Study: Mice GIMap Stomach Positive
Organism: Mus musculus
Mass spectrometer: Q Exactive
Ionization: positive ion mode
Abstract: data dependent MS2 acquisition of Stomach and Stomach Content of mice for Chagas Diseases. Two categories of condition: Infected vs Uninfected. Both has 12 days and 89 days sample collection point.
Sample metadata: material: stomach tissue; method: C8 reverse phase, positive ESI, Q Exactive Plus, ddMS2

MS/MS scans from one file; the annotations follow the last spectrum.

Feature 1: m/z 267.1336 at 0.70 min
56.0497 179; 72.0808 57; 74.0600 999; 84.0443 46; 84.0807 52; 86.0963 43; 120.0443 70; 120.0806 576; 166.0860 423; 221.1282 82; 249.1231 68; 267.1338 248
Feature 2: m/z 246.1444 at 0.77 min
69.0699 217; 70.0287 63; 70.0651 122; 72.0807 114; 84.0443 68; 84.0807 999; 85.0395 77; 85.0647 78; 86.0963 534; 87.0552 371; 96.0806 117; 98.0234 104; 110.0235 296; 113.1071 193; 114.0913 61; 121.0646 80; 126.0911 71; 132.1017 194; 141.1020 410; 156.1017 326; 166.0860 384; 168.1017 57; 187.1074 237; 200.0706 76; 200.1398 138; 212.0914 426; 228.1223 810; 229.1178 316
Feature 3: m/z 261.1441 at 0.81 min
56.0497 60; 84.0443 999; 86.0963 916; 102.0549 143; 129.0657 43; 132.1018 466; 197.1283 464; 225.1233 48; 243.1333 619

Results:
1 (267.1336): Neutral formula C13H18N2O4 ([M+H]+); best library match H-Thr-Phe-OH, SMILES CC(O)C(N)C(=O)NC(Cc1ccccc1)C(=O)O. A positional isomer or stereoisomer could give the same spectrum. Class: Organic acids and derivatives / Carboxylic acids and derivatives.
Peak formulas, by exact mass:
267.1338: C13H19N2O4+ (precursor)
249.1231: C13H17N2O3+ (H2O lost)
221.1282: C12H17N2O2+ (CH2O2 lost)
166.0860: C9H12NO2+
120.0806: C8H10N+ phenylalanine immonium
86.0963: C5H12N+
84.0807: C5H10N+
84.0443: C4H6NO+
74.0600: C3H8NO+
72.0808: C4H10N+
56.0497: C3H6N+
2 (246.1444): The ion is C10H20N3O4+. Class: Carboxylic acids and derivatives. (p = 1.00).
Peak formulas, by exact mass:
229.1178: C10H17N2O4+ (NH3 lost)
200.1398: C9H18N3O2+ (CH2O2 lost)
187.1074: C8H15N2O3+ (C2H5NO lost)
168.1017: C9H14NO2+ (CH6N2O2 lost)
166.0860: C9H12NO2+ (CH8N2O2 lost)
156.1017: C8H14NO2+ (C2H6N2O2 lost)
141.1020: C7H13N2O+
132.1017: C6H14NO2+
126.0911: C7H12NO+
121.0646: C8H9O+
114.0913: C6H12NO+
113.1071: C6H13N2+
110.0235: C5H4NO2+
98.0234: C4H4NO2+
96.0806: C6H10N+
87.0552: C3H7N2O+
86.0963: C5H12N+
85.0647: C5H9O+
85.0395: C3H5N2O+
84.0807: C5H10N+
84.0443: C4H6NO+
72.0807: C4H10N+
70.0651: C4H8N+
70.0287: C3H4NO+
69.0699: C5H9+
3 (261.1441): Likely formula C11H20N2O5 ([M+H]+, ion C11H21N2O5+). Class: Carboxylic acids and derivatives.
Chance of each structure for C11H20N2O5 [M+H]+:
glutamylisoleucine, CCC(C)C(NC(=O)C(N)CCC(=O)O)C(=O)O: 0.43
Glu-Leu, CC(C)CC(NC(=O)C(N)CCC(=O)O)C(=O)O: 0.03
gamma-Glu-Ile, CCC(C)C(NC(=O)CCC(N)C(=O)O)C(=O)O: 0.03
not listed: 0.51
Peak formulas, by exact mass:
243.1333: C11H19N2O4+ (H2O lost)
225.1233: C11H17N2O3+ (2 H2O lost)
197.1283: C10H17N2O2+ (CH2O2 + H2O lost)
132.1018: C6H14NO2+
129.0657: C5H9N2O2+
102.0549: C4H8NO2+
86.0963: C5H12N+
84.0443: C4H6NO+
56.0497: C3H6N+
